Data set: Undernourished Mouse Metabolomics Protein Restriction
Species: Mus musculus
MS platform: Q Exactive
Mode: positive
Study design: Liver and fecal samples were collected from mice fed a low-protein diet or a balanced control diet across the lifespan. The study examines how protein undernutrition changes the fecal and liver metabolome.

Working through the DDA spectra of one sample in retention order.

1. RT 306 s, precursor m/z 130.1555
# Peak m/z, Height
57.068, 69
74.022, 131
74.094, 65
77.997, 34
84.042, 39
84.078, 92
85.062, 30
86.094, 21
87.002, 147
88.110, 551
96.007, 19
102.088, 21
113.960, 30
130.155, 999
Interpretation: Not annotated.

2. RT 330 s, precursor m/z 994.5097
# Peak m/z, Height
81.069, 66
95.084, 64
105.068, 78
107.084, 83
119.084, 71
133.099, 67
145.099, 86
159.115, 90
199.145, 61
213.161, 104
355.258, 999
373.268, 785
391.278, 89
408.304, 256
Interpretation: No annotation.

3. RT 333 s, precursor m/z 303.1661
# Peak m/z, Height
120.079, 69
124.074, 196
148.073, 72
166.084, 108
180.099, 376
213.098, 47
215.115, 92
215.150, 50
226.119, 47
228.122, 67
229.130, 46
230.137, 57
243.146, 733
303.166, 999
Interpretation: The ion is best explained as C12H23N4O5+.
Fragment ions: 303.166 precursor | 243.146 C10H19N4O3+ (loss of C2H4O2) | 229.130 C9H17N4O3+ (loss of C3H6O2) | 228.122 C11H18NO4+ (loss of CH5N3O) | 215.150 C9H19N4O2+ (loss of C3H4O3) | 213.098 C8H13N4O3+ (loss of C4H10O2) | 124.074 C5H8N4+•

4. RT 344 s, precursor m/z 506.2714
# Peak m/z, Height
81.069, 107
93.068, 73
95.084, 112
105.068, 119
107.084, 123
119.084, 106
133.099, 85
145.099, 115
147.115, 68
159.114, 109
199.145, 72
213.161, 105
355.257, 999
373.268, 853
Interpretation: No annotation.

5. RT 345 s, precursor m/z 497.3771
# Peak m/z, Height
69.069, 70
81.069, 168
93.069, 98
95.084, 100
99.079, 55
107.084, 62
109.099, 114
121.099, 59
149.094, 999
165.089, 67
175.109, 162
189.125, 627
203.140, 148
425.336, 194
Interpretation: Unknown.

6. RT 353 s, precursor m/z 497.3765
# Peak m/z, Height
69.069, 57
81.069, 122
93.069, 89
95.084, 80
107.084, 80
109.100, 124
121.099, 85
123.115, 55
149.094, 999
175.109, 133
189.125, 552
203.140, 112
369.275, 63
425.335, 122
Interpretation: No annotation.

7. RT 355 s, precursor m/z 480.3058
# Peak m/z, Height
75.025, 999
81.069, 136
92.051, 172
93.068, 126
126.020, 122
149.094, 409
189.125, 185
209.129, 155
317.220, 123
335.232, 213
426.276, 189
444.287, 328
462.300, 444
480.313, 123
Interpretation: Unknown.

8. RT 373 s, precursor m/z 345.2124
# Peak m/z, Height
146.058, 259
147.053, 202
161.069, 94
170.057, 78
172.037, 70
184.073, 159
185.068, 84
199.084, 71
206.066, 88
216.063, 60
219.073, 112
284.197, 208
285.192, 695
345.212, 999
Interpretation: No confident match or formula.

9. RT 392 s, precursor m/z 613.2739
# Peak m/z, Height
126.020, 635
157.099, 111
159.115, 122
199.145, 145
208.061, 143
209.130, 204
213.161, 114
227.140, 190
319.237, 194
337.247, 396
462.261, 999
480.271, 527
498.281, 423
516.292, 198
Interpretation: Not annotated.

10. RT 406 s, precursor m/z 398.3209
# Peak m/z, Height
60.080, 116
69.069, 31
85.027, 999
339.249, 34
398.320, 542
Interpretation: No confident match or formula.

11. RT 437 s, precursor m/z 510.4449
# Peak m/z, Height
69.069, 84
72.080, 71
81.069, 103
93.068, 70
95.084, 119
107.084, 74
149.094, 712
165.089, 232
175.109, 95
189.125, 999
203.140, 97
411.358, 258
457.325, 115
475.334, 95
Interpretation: Unassigned.

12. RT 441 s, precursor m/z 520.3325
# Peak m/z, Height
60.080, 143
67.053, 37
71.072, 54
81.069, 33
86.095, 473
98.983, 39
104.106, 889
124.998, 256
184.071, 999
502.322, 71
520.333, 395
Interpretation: Unassigned.

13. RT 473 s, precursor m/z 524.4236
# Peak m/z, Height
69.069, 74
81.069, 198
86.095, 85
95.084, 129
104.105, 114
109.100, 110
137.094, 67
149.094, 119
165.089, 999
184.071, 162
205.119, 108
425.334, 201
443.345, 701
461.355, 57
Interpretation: Unassigned.

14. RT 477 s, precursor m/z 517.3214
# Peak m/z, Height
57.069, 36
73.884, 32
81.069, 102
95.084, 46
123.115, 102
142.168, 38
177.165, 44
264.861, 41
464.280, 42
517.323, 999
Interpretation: Unknown.

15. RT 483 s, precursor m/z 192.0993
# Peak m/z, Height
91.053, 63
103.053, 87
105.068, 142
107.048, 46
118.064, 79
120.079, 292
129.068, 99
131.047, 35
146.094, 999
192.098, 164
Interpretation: No annotation.

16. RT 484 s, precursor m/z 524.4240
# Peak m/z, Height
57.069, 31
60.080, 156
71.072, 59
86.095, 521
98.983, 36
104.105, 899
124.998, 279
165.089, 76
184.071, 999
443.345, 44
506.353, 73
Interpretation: Unknown.

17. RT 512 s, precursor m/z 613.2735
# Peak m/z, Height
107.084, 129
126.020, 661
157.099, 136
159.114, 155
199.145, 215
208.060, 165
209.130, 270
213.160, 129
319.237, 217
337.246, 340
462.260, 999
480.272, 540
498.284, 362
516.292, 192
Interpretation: Unassigned.

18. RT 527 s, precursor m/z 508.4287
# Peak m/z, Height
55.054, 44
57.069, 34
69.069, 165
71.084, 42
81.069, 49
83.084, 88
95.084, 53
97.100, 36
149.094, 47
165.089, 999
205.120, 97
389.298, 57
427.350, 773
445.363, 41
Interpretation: Unassigned.

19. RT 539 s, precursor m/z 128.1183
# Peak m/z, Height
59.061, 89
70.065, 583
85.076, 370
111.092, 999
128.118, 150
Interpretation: Ion formula C6H14N3+; adduct and structure open.
Candidates for C6H13N3 [M+H]+, with the chance of each: 10% 2-(2-methyl-4,5-dihydroimidazol-1-yl)ethanamine, CC1=NCCN1CCN | 90% something else
Fragment ions: 128.118 precursor | 111.092 C6H11N2+ (loss of NH3) | 85.076 C4H9N2+ (loss of C2H5N) | 70.065 C4H8N+ (loss of C2H6N2) | 59.061 C2H7N2+ (loss of C4H7N)

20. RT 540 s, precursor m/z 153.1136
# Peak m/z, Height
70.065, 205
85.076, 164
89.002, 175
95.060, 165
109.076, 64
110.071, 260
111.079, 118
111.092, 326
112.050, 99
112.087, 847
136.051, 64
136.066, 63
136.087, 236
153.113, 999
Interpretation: Ion formula C7H13N4+; adduct and structure open.
Fragment ions: 153.113 precursor | 136.087 C7H10N3+ (loss of NH3) | 112.087 C5H10N3+ (loss of C2H3N) | 111.092 C6H11N2+ (loss of CH2N2) | 110.071 C5H8N3+ (loss of C2H5N) | 109.076 C6H9N2+ (loss of CH4N2) | 95.060 C5H7N2+ (loss of C2H6N2) | 85.076 C4H9N2+ (loss of C3H4N2) | 70.065 C4H8N+ (loss of C3H5N3)

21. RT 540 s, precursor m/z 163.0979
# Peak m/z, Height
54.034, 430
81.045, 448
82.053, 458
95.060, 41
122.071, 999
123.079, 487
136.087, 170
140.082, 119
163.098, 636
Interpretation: Ion formula C8H11N4+; adduct and structure open.
Fragment ions: 163.098 precursor | 136.087 C7H10N3+ (loss of HCN) | 123.079 C6H9N3+• | 122.071 C6H8N3+ (loss of C2H3N) | 95.060 C5H7N2+ (loss of C3H4N2) | 81.045 C4H5N2+ (loss of C4H6N2) | 54.034 C3H4N+

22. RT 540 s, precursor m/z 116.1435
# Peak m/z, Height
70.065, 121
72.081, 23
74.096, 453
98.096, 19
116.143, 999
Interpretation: Ion C7H18N+, likely [M+H]+ of C7H17N; structure open. Likely class: Organonitrogen compounds.
Candidates for C7H17N [M+H]+, with the chance of each: 10% N,N-diethylpropan-2-amine, CCN(CC)C(C)C | 6% CCCN(CC)CC | 84% something else
Fragment ions: 116.143 precursor | 74.096 C4H12N+ (loss of C3H6) | 72.081 C4H10N+ (loss of C3H8)

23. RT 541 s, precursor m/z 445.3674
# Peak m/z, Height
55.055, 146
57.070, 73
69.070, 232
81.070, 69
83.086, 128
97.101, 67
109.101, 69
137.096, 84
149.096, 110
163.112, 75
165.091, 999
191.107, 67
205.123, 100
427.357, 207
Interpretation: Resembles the [M+H]+ spectrum of alpha-TOCHOPHERYL ACETATE (CC(=O)Oc1c(C)c(C)c2c(c1C)CCC(C)(CCCC(C)CCCC(C)CCCC(C)C)O2, m/z 473.3989); the precursor differs by -C2H4. Ion C29H49O3+, neutral C29H48O3. The scaffold is a hypothesis.
Fragment ions: 165.091 C10H13O2+ | 149.096 C10H13O+ | 137.096 C9H13O+ | 109.101 C8H13+ | 97.101 C7H13+ | 83.086 C6H11+ | 81.070 C6H9+ | 69.070 C5H9+ | 57.070 C4H9+ | 55.055 C4H7+

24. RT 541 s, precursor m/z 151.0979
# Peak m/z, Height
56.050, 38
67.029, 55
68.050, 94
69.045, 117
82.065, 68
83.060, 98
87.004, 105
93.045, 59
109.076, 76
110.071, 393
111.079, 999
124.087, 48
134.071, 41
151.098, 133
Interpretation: Ion formula C7H11N4+; adduct and structure open.
Fragment ions: 151.098 precursor | 134.071 C7H8N3+ (loss of NH3) | 124.087 C6H10N3+ (loss of HCN) | 110.071 C5H8N3+ (loss of C2H3N) | 109.076 C6H9N2+ (loss of CH2N2) | 93.045 C5H5N2+ (loss of C2H6N2) | 83.060 C4H7N2+ (loss of C3H4N2) | 82.065 C5H8N+ (loss of C2H3N3) | 69.045 C3H5N2+ (loss of C4H6N2) | 68.050 C4H6N+ (loss of C3H5N3) | 67.029 C3H3N2+ (loss of C4H8N2)

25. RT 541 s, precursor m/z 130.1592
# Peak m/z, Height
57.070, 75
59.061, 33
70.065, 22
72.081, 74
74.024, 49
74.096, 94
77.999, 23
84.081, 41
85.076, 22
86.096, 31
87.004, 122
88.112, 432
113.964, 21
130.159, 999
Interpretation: Ion formula C8H20N+; adduct and structure open. Likely class: Organonitrogen compounds.
Fragment ions: 130.159 precursor | 88.112 C5H14N+ (loss of C3H6) | 86.096 C5H12N+ (loss of C3H8) | 74.096 C4H12N+ (loss of C4H8) | 72.081 C4H10N+ (loss of C4H10) | 57.070 C4H9+ (loss of C4H11N)

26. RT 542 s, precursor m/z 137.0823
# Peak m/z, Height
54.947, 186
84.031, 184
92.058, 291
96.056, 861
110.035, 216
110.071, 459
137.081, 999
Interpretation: Ion formula C6H9N4+; adduct and structure open.
Fragment ions: 137.081 precursor | 110.071 C5H8N3+ (loss of HCN) | 96.056 C4H6N3+ (loss of C2H3N)

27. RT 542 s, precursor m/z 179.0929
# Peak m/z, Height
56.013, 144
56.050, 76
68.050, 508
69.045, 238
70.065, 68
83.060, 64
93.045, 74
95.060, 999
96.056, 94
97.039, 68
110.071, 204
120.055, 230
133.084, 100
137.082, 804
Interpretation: Ion formula C8H11N4O+; adduct and structure open.
Fragment ions: 137.082 C6H9N4+ (loss of C2H2O) | 120.055 C6H6N3+ (loss of C2H5NO) | 110.071 C5H8N3+ (loss of C3H3NO) | 97.039 C4H5N2O+ (loss of C4H6N2) | 96.056 C4H6N3+ (loss of C4H5NO) | 95.060 C5H7N2+ (loss of C3H4N2O) | 93.045 C5H5N2+ (loss of C3H6N2O) | 83.060 C4H7N2+ (loss of C4H4N2O) | 70.065 C4H8N+ | 69.045 C3H5N2+ | 68.050 C4H6N+ | 56.050 C3H6N+ | 56.013 C2H2NO+

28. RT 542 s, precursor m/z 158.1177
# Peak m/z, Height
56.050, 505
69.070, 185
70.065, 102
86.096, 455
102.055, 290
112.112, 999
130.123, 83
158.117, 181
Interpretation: Ion C8H16NO2+, likely [M+H]+ of C8H15NO2; structure open.
Candidates for C8H15NO2 [M+H]+, with the chance of each: 13% 2-(ethenylamino)-4-methylpentanoic acid, C=CNC(CC(C)C)C(=O)O | 4% 2-methyl-4-(2-methylpropyl)-1,3-oxazolidin-5-one, CC(C)CC1NC(C)OC1=O | 83% something else
Fragment ions: 158.117 precursor | 130.123 C7H16NO+ (loss of CO) | 112.112 C7H14N+ (loss of CH2O2) | 102.055 C4H8NO2+ (loss of C4H8) | 86.096 C5H12N+ (loss of C3H4O2) | 70.065 C4H8N+ (loss of C4H8O2) | 69.070 C5H9+ (loss of C3H7NO2) | 56.050 C3H6N+

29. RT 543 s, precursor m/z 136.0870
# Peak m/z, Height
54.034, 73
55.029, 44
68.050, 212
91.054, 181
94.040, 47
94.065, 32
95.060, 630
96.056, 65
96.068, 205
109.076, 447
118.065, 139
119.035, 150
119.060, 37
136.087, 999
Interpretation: Ion formula C7H10N3+; adduct and structure open.
Fragment ions: 136.087 precursor | 119.060 C7H7N2+ (loss of NH3) | 109.076 C6H9N2+ (loss of HCN) | 96.056 C4H6N3+ (loss of C3H4) | 95.060 C5H7N2+ (loss of C2H3N) | 94.065 C6H8N+ (loss of CH2N2) | 94.040 C4H4N3+ (loss of C3H6) | 68.050 C4H6N+ (loss of C3H4N2) | 55.029 C2H3N2+ (loss of C5H7N) | 54.034 C3H4N+ (loss of C4H6N2)

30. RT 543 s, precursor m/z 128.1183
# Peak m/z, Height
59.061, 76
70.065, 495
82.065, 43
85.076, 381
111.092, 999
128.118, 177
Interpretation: Ion C6H14N3+, likely [M+H]+ of C6H13N3; structure open.
Candidates for C6H13N3 [M+H]+, with the chance of each: 23% 2-(2-methyl-4,5-dihydroimidazol-1-yl)ethanamine, CC1=NCCN1CCN | 6% (2-methyl-1,4,5,6-tetrahydropyrimidin-6-yl)methanamine, CC1=NCCC(CN)N1 | 4% 2,6-dimethyl-1,4,5,6-tetrahydropyrimidin-4-amine, CC1=NC(N)CC(C)N1 | 67% something else
Fragment ions: 128.118 precursor | 111.092 C6H11N2+ (loss of NH3) | 85.076 C4H9N2+ (loss of C2H5N) | 82.065 C5H8N+ (loss of CH6N2) | 70.065 C4H8N+ (loss of C2H6N2) | 59.061 C2H7N2+ (loss of C4H7N)
